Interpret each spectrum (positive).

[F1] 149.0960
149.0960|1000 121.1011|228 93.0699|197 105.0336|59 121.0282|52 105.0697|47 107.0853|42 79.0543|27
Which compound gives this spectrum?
Ion formula C10H13O+; adduct and structure open. Confidence 1.00. Elutes at 5.9 min.
Fragment ions: 79.0543 C6H7+ (loss of C4H6O); 93.0699 C7H9+ (loss of C3H4O); 105.0336 C7H5O+ (loss of C3H8); 105.0697 C8H9+ (loss of C2H4O); 107.0853 C8H11+ (loss of C2H2O); 121.1011 C9H13+ (loss of CO); 149.0960 C10H13O+ (precursor)

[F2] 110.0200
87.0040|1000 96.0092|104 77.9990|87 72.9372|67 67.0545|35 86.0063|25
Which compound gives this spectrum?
Unknown. Elutes at 5.9 min.

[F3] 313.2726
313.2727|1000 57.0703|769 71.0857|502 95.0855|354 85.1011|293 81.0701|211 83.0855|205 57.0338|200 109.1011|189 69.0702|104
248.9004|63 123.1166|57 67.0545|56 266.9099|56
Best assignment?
Ion formula C19H37O3+; adduct and structure open. May be an in-source fragment. Confidence 1.00. Elutes at 6.1 min.
Fragment ions: 57.0338 C3H5O+; 57.0703 C4H9+; 67.0545 C5H7+; 69.0702 C5H9+; 71.0857 C5H11+; 81.0701 C6H9+; 83.0855 C6H11+; 85.1011 C6H13+; 95.0855 C7H11+; 109.1011 C8H13+; 123.1166 C9H15+ (loss of C10H22O3); 313.2727 C19H37O3+ (precursor)

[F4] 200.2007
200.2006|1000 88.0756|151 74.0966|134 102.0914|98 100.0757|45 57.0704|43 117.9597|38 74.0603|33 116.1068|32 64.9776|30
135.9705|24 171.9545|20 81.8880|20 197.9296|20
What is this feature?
Ion C12H26NO+, likely [M+H]+ of C12H25NO; structure open. Likely class: Fatty Acyls. Confidence 0.97. Elutes at 6.0 min.
Fragment ions: 57.0704 C4H9+ (loss of C8H17NO); 74.0603 C3H8NO+ (loss of C9H18); 74.0966 C4H12N+ (loss of C8H14O); 88.0756 C4H10NO+ (loss of C8H16); 100.0757 C5H10NO+ (loss of C7H16); 102.0914 C5H12NO+ (loss of C7H14); 116.1068 C6H14NO+ (loss of C6H12); 200.2006 C12H26NO+ (precursor)
Possible structures for C12H25NO [M+H]+ (probability): N,N-diethyloctanamide, CCCCCCCC(=O)N(CC)CC, p=0.09; Dodecanamide, CCCCCCCCCCCC(N)=O, p=0.07; something else, p=0.84

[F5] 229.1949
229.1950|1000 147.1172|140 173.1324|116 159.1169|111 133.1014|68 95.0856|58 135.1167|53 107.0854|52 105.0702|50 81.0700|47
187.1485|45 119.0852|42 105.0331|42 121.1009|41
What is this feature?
Ion formula C17H25+; adduct and structure open. Confidence 0.99. Elutes at 5.8 min.
Fragment ions: 81.0700 C6H9+ (loss of C11H16); 95.0856 C7H11+ (loss of C10H14); 105.0702 C8H9+ (loss of C9H16); 107.0854 C8H11+ (loss of C9H14); 119.0852 C9H11+ (loss of C8H14); 121.1009 C9H13+ (loss of C8H12); 133.1014 C10H13+ (loss of C7H12); 135.1167 C10H15+ (loss of C7H10); 147.1172 C11H15+ (loss of C6H10); 159.1169 C12H15+ (loss of C5H10); 173.1324 C13H17+ (loss of C4H8); 187.1485 C14H19+ (loss of C3H6); 229.1950 C17H25+ (precursor)

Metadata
Organism or sample type: Rattus
Instrument: Q Exactive
Preparation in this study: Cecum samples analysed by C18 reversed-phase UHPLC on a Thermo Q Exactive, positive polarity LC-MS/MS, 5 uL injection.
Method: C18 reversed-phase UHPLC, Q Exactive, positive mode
Material: cecum
Data set: SEED - Rat Cecum
MassIVE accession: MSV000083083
